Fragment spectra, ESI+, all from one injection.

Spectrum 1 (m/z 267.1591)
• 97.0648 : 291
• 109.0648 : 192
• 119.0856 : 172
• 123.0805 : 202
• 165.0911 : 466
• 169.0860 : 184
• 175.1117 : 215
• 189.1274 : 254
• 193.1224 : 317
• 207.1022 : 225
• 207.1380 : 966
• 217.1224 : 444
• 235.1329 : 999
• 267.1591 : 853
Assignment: Composition C15H23O4+; not identified further. Retention 8.0 min.
Peak formulas, by exact mass: 97.0648 = C6H9O+ (loss of C9H14O3); 109.0648 = C7H9O+ (loss of C8H14O3); 119.0856 = C9H11+ (loss of C6H12O4); 123.0805 = C8H11O+ (loss of C7H12O3); 165.0911 = C10H13O2+ (loss of C5H10O2); 169.0860 = C9H13O3+ (loss of C6H10O); 175.1117 = C12H15O+ (loss of C3H8O3); 189.1274 = C13H17O+ (loss of C2H6O3); 193.1224 = C12H17O2+ (loss of C3H6O2); 207.1022 = C12H15O3+ (loss of C3H8O); 207.1380 = C13H19O2+ (loss of C2H4O2); 217.1224 = C14H17O2+ (loss of CH6O2); 235.1329 = C14H19O3+ (loss of CH4O); 267.1591 = precursor

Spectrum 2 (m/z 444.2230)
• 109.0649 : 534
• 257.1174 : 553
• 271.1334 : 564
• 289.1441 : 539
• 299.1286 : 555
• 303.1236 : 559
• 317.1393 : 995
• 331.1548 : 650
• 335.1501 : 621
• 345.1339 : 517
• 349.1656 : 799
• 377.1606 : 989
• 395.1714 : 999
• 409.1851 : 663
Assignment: Composition C21H34NO9+; not identified further. Retention 8.0 min.
Peak formulas, by exact mass: 109.0649 = C7H9O+; 299.1286 = C18H19O4+ (loss of C3H15NO5); 317.1393 = C18H21O5+ (loss of C3H13NO4); 331.1548 = C19H23O5+ (loss of C2H11NO4); 335.1501 = C18H23O6+ (loss of C3H11NO3); 345.1339 = C19H21O6+ (loss of C2H13NO3); 349.1656 = C19H25O6+ (loss of C2H9NO3); 377.1606 = C20H25O7+ (loss of CH9NO2); 395.1714 = C20H27O8+ (loss of CH7NO); 409.1851 = C21H29O8+ (loss of H2O + NH3)

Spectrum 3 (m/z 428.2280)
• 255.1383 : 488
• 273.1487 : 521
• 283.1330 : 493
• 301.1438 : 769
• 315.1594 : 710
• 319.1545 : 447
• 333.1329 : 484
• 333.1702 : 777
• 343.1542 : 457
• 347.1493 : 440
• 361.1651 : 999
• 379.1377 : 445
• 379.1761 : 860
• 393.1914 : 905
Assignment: C21H34NO8+; most likely C21H30O8 as [M+NH4]+. No structure assigned. Retention 7.9 min.
Peak formulas, by exact mass: 283.1330 = C18H19O3+ (loss of C3H15NO5); 301.1438 = C18H21O4+ (loss of C3H13NO4); 315.1594 = C19H23O4+ (loss of C2H11NO4); 319.1545 = C18H23O5+ (loss of C3H11NO3); 333.1329 = C18H21O6+ (loss of C3H13NO2); 333.1702 = C19H25O5+ (loss of C2H9NO3); 343.1542 = C20H23O5+ (loss of CH11NO3); 347.1493 = C19H23O6+ (loss of C2H11NO2); 361.1651 = C20H25O6+ (loss of CH9NO2); 379.1761 = C20H27O7+ (loss of CH7NO); 393.1914 = C21H29O7+ (loss of H2O + NH3)

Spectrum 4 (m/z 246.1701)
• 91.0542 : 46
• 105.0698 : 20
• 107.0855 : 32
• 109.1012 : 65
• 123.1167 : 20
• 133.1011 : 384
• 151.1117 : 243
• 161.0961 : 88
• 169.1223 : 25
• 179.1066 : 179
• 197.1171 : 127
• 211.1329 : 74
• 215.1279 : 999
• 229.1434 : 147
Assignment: Composition C12H24NO4+; not identified further. Retention 8.1 min.
Peak formulas, by exact mass: 91.0542 = C7H7+ (loss of C5H17NO4); 109.1012 = C8H13+ (loss of C4H11NO4); 133.1011 = C10H13+ (loss of C2H11NO4); 151.1117 = C10H15O+ (loss of C2H9NO3); 161.0961 = C11H13O+ (loss of CH11NO3); 179.1066 = C11H15O2+ (loss of CH9NO2); 197.1171 = C11H17O3+ (loss of CH7NO); 211.1329 = C12H19O3+ (loss of H2O + NH3); 215.1279 = C11H19O4+ (loss of CH5N); 229.1434 = C12H21O4+ (loss of NH3)

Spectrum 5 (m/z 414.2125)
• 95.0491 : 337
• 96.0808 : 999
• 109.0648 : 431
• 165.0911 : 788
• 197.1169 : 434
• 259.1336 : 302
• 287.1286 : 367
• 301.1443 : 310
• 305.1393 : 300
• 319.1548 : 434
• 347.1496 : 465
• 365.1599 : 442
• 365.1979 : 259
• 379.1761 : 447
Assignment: Composition C20H32NO8+; not identified further. Retention 7.9 min.
Peak formulas, by exact mass: 95.0491 = C6H7O+; 109.0648 = C7H9O+; 165.0911 = C10H13O2+; 197.1169 = C11H17O3+; 287.1286 = C17H19O4+ (loss of C3H13NO4); 301.1443 = C18H21O4+ (loss of C2H11NO4); 305.1393 = C17H21O5+ (loss of C3H11NO3); 319.1548 = C18H23O5+ (loss of C2H9NO3); 347.1496 = C19H23O6+ (loss of CH9NO2); 365.1599 = C19H25O7+ (loss of CH7NO); 379.1761 = C20H27O7+ (loss of H2O + NH3)

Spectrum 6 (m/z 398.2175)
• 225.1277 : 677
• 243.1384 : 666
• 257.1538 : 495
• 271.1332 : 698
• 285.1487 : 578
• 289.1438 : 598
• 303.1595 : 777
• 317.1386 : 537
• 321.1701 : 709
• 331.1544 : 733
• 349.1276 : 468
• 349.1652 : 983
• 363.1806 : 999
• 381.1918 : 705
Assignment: C20H32NO7+; most likely C20H28O7 as [M+NH4]+. No structure assigned. Retention 7.9 min.
Peak formulas, by exact mass: 257.1538 = C17H21O2+ (loss of C3H11NO5); 271.1332 = C17H19O3+ (loss of C3H13NO4); 285.1487 = C18H21O3+ (loss of C2H11NO4); 289.1438 = C17H21O4+ (loss of C3H11NO3); 303.1595 = C18H23O4+ (loss of C2H9NO3); 317.1386 = C18H21O5+ (loss of C2H11NO2); 321.1701 = C18H25O5+ (loss of C2H7NO2); 331.1544 = C19H23O5+ (loss of CH9NO2); 349.1652 = C19H25O6+ (loss of CH7NO); 363.1806 = C20H27O6+ (loss of H2O + NH3); 381.1918 = C20H29O7+ (loss of NH3)

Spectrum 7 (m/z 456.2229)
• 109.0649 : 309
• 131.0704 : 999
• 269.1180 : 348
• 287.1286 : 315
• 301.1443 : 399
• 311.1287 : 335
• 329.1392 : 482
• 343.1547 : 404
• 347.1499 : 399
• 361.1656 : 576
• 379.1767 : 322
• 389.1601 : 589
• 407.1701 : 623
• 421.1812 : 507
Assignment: C22H34NO9+; most likely C22H30O9 as [M+NH4]+. No structure assigned. Retention 8.0 min.
Peak formulas, by exact mass: 109.0649 = C7H9O+; 131.0704 = C6H11O3+; 311.1287 = C19H19O4+ (loss of C3H15NO5); 329.1392 = C19H21O5+ (loss of C3H13NO4); 343.1547 = C20H23O5+ (loss of C2H11NO4); 347.1499 = C19H23O6+ (loss of C3H11NO3); 361.1656 = C20H25O6+ (loss of C2H9NO3); 389.1601 = C21H25O7+ (loss of CH9NO2); 407.1701 = C21H27O8+ (loss of CH7NO)

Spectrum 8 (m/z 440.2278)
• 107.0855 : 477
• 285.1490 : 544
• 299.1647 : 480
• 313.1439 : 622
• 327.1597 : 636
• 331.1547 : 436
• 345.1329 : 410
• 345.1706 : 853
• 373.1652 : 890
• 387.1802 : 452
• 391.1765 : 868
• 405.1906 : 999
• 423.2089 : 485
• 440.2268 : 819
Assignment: C22H34NO8+; most likely C22H30O8 as [M+NH4]+. No structure assigned. Retention 8.0 min.
Peak formulas, by exact mass: 107.0855 = C8H11+; 299.1647 = C19H23O3+ (loss of C3H11NO5); 313.1439 = C19H21O4+ (loss of C3H13NO4); 327.1597 = C20H23O4+ (loss of C2H11NO4); 331.1547 = C19H23O5+ (loss of C3H11NO3); 345.1329 = C19H21O6+ (loss of C3H13NO2); 345.1706 = C20H25O5+ (loss of C2H9NO3); 373.1652 = C21H25O6+ (loss of CH9NO2); 387.1802 = C22H27O6+ (loss of 2 H2O + NH3); 391.1765 = C21H27O7+ (loss of CH7NO); 405.1906 = C22H29O7+ (loss of H2O + NH3); 440.2268 = precursor

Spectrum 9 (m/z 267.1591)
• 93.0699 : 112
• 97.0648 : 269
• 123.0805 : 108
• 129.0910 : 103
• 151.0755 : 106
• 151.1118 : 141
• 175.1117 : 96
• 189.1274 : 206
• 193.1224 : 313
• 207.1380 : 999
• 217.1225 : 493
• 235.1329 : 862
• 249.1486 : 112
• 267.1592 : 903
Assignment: Composition C15H23O4+; not identified further. Retention 7.9 min.
Peak formulas, by exact mass: 93.0699 = C7H9+ (loss of C8H14O4); 97.0648 = C6H9O+ (loss of C9H14O3); 123.0805 = C8H11O+ (loss of C7H12O3); 129.0910 = C7H13O2+ (loss of C8H10O2); 151.0755 = C9H11O2+ (loss of C6H12O2); 151.1118 = C10H15O+ (loss of C5H8O3); 175.1117 = C12H15O+ (loss of C3H8O3); 189.1274 = C13H17O+ (loss of C2H6O3); 193.1224 = C12H17O2+ (loss of C3H6O2); 207.1380 = C13H19O2+ (loss of C2H4O2); 217.1225 = C14H17O2+ (loss of CH6O2); 235.1329 = C14H19O3+ (loss of CH4O); 249.1486 = C15H21O3+ (loss of H2O); 267.1592 = precursor

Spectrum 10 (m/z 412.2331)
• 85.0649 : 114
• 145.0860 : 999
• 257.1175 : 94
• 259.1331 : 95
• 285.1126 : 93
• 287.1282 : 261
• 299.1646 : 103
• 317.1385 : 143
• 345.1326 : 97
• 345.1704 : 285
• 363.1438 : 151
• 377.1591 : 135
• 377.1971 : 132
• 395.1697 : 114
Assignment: C21H34NO7+; most likely C21H30O7 as [M+NH4]+. No structure assigned. Retention 7.9 min.
Peak formulas, by exact mass: 85.0649 = C5H9O+; 145.0860 = C7H13O3+; 299.1646 = C19H23O3+ (loss of C2H11NO4); 317.1385 = C18H21O5+ (loss of C3H13NO2); 345.1704 = C20H25O5+ (loss of CH9NO2); 377.1971 = C21H29O6+ (loss of H2O + NH3)

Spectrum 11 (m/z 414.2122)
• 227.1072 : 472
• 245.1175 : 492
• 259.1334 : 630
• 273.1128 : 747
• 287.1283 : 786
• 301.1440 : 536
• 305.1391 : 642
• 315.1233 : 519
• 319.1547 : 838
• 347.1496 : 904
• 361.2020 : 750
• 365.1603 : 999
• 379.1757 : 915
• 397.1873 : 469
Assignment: C20H32NO8+; most likely C20H28O8 as [M+NH4]+. No structure assigned. Retention 8.0 min.
Peak formulas, by exact mass: 227.1072 = C15H15O2+ (loss of C5H17NO6); 287.1283 = C17H19O4+ (loss of C3H13NO4); 301.1440 = C18H21O4+ (loss of C2H11NO4); 305.1391 = C17H21O5+ (loss of C3H11NO3); 315.1233 = C18H19O5+ (loss of C2H13NO3); 319.1547 = C18H23O5+ (loss of C2H9NO3); 347.1496 = C19H23O6+ (loss of CH9NO2); 365.1603 = C19H25O7+ (loss of CH7NO); 379.1757 = C20H27O7+ (loss of H2O + NH3)

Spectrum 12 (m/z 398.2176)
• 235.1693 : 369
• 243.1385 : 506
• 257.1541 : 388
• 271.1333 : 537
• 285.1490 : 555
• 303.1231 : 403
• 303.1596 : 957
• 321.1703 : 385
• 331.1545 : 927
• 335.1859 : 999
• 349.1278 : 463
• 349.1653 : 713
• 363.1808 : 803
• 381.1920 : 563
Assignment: C20H32NO7+; most likely C20H28O7 as [M+NH4]+. No structure assigned. Retention 8.1 min.
Peak formulas, by exact mass: 235.1693 = C15H23O2+ (loss of C5H9NO5); 257.1541 = C17H21O2+ (loss of C3H11NO5); 271.1333 = C17H19O3+ (loss of C3H13NO4); 285.1490 = C18H21O3+ (loss of C2H11NO4); 303.1231 = C17H19O5+ (loss of C3H13NO2); 303.1596 = C18H23O4+ (loss of C2H9NO3); 321.1703 = C18H25O5+ (loss of C2H7NO2); 331.1545 = C19H23O5+ (loss of CH9NO2); 335.1859 = C19H27O5+ (loss of CH5NO2); 349.1653 = C19H25O6+ (loss of CH7NO); 363.1808 = C20H27O6+ (loss of H2O + NH3); 381.1920 = C20H29O7+ (loss of NH3)

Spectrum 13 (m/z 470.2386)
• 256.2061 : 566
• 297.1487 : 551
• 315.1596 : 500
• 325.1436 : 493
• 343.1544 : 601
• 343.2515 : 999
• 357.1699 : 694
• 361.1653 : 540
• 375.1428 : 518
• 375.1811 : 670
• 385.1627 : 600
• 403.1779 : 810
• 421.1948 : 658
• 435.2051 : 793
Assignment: Composition C23H36NO9+; not identified further. Retention 7.9 min.
Peak formulas, by exact mass: 256.2061 = C18H26N+; 325.1436 = C20H21O4+ (loss of C3H15NO5); 343.1544 = C20H23O5+ (loss of C3H13NO4); 357.1699 = C21H25O5+ (loss of C2H11NO4); 361.1653 = C20H25O6+ (loss of C3H11NO3); 375.1811 = C21H27O6+ (loss of C2H9NO3)

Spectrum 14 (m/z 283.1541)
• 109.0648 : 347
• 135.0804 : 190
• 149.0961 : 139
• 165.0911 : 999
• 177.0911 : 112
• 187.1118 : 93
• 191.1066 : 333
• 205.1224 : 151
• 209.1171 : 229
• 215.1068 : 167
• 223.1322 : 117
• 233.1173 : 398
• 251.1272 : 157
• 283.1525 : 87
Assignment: Composition C15H23O5+; not identified further. Retention 8.0 min.
Peak formulas, by exact mass: 109.0648 = C7H9O+ (loss of C8H14O4); 135.0804 = C9H11O+ (loss of C6H12O4); 149.0961 = C10H13O+ (loss of C5H10O4); 165.0911 = C10H13O2+ (loss of C5H10O3); 177.0911 = C11H13O2+ (loss of C4H10O3); 187.1118 = C13H15O+ (loss of C2H8O4); 191.1066 = C12H15O2+ (loss of C3H8O3); 205.1224 = C13H17O2+ (loss of C2H6O3); 209.1171 = C12H17O3+ (loss of C3H6O2); 215.1068 = C14H15O2+ (loss of CH8O3); 223.1322 = C13H19O3+ (loss of C2H4O2); 233.1173 = C14H17O3+ (loss of CH6O2); 251.1272 = C14H19O4+ (loss of CH4O); 283.1525 = precursor

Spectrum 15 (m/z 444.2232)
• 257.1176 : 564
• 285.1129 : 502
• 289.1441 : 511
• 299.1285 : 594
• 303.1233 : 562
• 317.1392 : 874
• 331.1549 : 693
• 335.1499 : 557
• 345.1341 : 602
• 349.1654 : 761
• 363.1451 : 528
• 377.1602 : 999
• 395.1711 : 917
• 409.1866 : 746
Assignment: C21H34NO9+; most likely C21H30O9 as [M+NH4]+. No structure assigned. Retention 7.8 min.
Peak formulas, by exact mass: 299.1285 = C18H19O4+ (loss of C3H15NO5); 317.1392 = C18H21O5+ (loss of C3H13NO4); 331.1549 = C19H23O5+ (loss of C2H11NO4); 335.1499 = C18H23O6+ (loss of C3H11NO3); 345.1341 = C19H21O6+ (loss of C2H13NO3); 349.1654 = C19H25O6+ (loss of C2H9NO3); 363.1451 = C19H23O7+ (loss of C2H11NO2); 377.1602 = C20H25O7+ (loss of CH9NO2); 395.1711 = C20H27O8+ (loss of CH7NO); 409.1866 = C21H29O8+ (loss of H2O + NH3)

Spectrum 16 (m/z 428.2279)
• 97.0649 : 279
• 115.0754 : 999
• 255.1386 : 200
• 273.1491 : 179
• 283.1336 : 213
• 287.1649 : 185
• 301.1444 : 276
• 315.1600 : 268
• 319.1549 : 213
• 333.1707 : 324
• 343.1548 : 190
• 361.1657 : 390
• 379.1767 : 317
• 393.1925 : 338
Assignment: C21H34NO8+; most likely C21H30O8 as [M+NH4]+. No structure assigned. Retention 8.1 min.
Peak formulas, by exact mass: 97.0649 = C6H9O+; 115.0754 = C6H11O2+; 283.1336 = C18H19O3+ (loss of C3H15NO5); 287.1649 = C18H23O3+ (loss of C3H11NO5); 301.1444 = C18H21O4+ (loss of C3H13NO4); 315.1600 = C19H23O4+ (loss of C2H11NO4); 319.1549 = C18H23O5+ (loss of C3H11NO3); 333.1707 = C19H25O5+ (loss of C2H9NO3); 343.1548 = C20H23O5+ (loss of CH11NO3); 361.1657 = C20H25O6+ (loss of CH9NO2)

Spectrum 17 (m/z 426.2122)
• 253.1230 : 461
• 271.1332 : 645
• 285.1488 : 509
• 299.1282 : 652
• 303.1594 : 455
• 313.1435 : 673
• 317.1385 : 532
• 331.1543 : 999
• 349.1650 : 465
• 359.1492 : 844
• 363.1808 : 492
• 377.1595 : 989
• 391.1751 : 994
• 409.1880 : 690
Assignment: C21H32NO8+; most likely C21H28O8 as [M+NH4]+. No structure assigned. Retention 7.9 min.
Peak formulas, by exact mass: 285.1488 = C18H21O3+ (loss of C3H11NO5); 299.1282 = C18H19O4+ (loss of C3H13NO4); 303.1594 = C18H23O4+ (loss of C3H9NO4); 313.1435 = C19H21O4+ (loss of C2H11NO4); 317.1385 = C18H21O5+ (loss of C3H11NO3); 331.1543 = C19H23O5+ (loss of C2H9NO3); 349.1650 = C19H25O6+ (loss of C2H7NO2); 359.1492 = C20H23O6+ (loss of CH9NO2); 363.1808 = C20H27O6+ (loss of CH5NO2); 377.1595 = C20H25O7+ (loss of CH7NO); 391.1751 = C21H27O7+ (loss of H2O + NH3)

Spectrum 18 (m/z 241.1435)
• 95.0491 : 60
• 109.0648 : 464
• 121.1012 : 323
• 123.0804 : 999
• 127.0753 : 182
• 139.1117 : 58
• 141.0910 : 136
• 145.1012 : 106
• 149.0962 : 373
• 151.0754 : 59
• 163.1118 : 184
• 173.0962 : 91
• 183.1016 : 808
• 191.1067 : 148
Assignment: Composition C13H21O4+; not identified further. Retention 7.9 min.
Peak formulas, by exact mass: 95.0491 = C6H7O+ (loss of C7H14O3); 109.0648 = C7H9O+ (loss of C6H12O3); 121.1012 = C9H13+ (loss of C4H8O4); 123.0804 = C8H11O+ (loss of C5H10O3); 127.0753 = C7H11O2+ (loss of C6H10O2); 139.1117 = C9H15O+ (loss of C4H6O3); 141.0910 = C8H13O2+ (loss of C5H8O2); 145.1012 = C11H13+ (loss of C2H8O4); 149.0962 = C10H13O+ (loss of C3H8O3); 151.0754 = C9H11O2+ (loss of C4H10O2); 163.1118 = C11H15O+ (loss of C2H6O3); 173.0962 = C12H13O+ (loss of CH8O3); 183.1016 = C10H15O3+ (loss of C3H6O); 191.1067 = C12H15O2+ (loss of CH6O2)

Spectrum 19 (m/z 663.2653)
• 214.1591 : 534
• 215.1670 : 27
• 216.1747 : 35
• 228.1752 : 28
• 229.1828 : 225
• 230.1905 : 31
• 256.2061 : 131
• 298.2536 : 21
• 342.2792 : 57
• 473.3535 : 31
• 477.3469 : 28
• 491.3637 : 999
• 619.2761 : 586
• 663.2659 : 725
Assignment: Unassigned. Retention 8.0 min.

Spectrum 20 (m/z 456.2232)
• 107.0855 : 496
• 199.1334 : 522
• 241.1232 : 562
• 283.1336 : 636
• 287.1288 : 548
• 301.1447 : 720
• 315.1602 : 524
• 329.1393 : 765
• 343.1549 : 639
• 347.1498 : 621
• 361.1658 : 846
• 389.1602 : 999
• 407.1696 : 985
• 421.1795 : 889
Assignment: C22H34NO9+; most likely C22H30O9 as [M+NH4]+. No structure assigned. Retention 8.1 min.
Peak formulas, by exact mass: 107.0855 = C8H11+; 199.1334 = C11H19O3+; 241.1232 = C16H17O2+; 315.1602 = C19H23O4+ (loss of C3H11NO5); 329.1393 = C19H21O5+ (loss of C3H13NO4); 343.1549 = C20H23O5+ (loss of C2H11NO4); 347.1498 = C19H23O6+ (loss of C3H11NO3); 361.1658 = C20H25O6+ (loss of C2H9NO3); 389.1602 = C21H25O7+ (loss of CH9NO2); 407.1696 = C21H27O8+ (loss of CH7NO)

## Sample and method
Mass spectrometer: Q Exactive
Study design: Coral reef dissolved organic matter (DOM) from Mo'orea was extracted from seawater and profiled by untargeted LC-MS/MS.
Method: Q Exactive LC-MS/MS, PPL extract
Run type: standard
Dataset: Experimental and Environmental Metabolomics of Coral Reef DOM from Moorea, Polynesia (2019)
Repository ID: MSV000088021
